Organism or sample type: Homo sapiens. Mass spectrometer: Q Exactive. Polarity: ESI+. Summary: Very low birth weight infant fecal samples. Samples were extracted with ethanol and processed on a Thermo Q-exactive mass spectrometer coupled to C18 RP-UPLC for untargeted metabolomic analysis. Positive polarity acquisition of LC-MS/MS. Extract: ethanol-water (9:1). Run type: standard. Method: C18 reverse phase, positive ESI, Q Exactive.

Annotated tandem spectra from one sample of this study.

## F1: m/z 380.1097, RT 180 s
50.9988 ... 2
63.0201 ... 2
66.0241 ... 2
155.1669 ... 2
284.0912 ... 4
312.1226 ... 73
312.1591 ... 3
313.1247 ... 18
320.9812 ... 3
334.1046 ... 100 "C18H17NNaO4+"
335.1073 ... 24
340.1157 ... 3
-> The ion is C19H19NNaO6+. Another ion of the same compound would help confirm this.

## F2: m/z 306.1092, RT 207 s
59.0498 ... 6 "C3H7O+"
90.9767 ... 34
107.9669 ... 16
243.8733 ... 5
274.1448 ... 5
306.1091 ... 100 "precursor"
-> Ion C15H17FN3OS+; neutral C15H16FN3OS, RDBE 9; structure open.

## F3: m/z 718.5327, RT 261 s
50.0145 ... 5
57.0703 ... 14 "C4H9+"
64.9777 ... 9
71.0858 ... 12 "C5H11+"
85.1010 ... 11 "C6H13+"
87.0444 ... 7 "C4H7O2+"
89.0598 ... 100 "C4H9O2+"
96.8703 ... 6
133.0857 ... 51 "C6H13O3+"
234.9612 ... 7
306.9294 ... 7
353.9746 ... 8
451.0807 ... 7
-> C35H76NO13+; most likely C35H72O13 as [M+NH4]+. No structure assigned. Likely class: Organooxygen compounds.
Chance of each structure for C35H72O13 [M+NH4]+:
  CCCCCCCCCCCOCCOCCOCCOCCOCCOCCOCCOCCOCCOCCOCCOCCO: 0.48
  something else: 0.52

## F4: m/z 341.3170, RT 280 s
52.0822 ... 2
53.0489 ... 3
54.0010 ... 2
80.9480 ... 20
85.0762 ... 46 "C4H9N2+"
86.0602 ... 100 "C4H8NO+"
90.9763 ... 6
95.0852 ... 4
99.0806 ... 3
103.0867 ... 56 "C4H11N2O+"
123.9421 ... 3
145.0386 ... 3
155.0835 ... 3
170.9219 ... 3
240.0969 ... 3
259.7462 ... 3
281.2947 ... 5 "C18H37N2+"
282.2787 ... 21 "C18H36NO+"
327.0756 ... 4
341.3126 ... 13 "precursor"
-> C20H41N2O2+; most likely C20H40N2O2 as [M+H]+. No structure assigned.
Chance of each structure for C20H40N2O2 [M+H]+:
  CCCCCCCCCCCCCCCC(=O)NCCNC(C)=O (in silico): 0.20
  something else: 0.80

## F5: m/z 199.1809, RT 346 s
60.0450 ... 5 "C2H6NO+"
70.9149 ... 3
72.0449 ... 5 "C3H6NO+"
74.0968 ... 100 "C4H12N+"
83.0858 ... 5 "C6H11+"
95.8830 ... 3
98.0600 ... 5 "C5H8NO+"
100.0757 ... 25 "C5H10NO+"
102.0916 ... 3
111.0554 ... 6
111.0920 ... 7 "C6H11N2+"
114.0544 ... 3
115.9643 ... 16
117.9594 ... 6
132.9908 ... 5
133.9750 ... 5
139.0867 ... 20
141.1392 ... 6 "C8H17N2+"
156.0780 ... 3
157.0719 ... 6
158.1539 ... 61 "C9H20NO+"
159.1569 ... 5
163.0775 ... 4
170.1780 ... 21
199.1803 ... 51 "precursor"
-> The ion is C11H23N2O+.
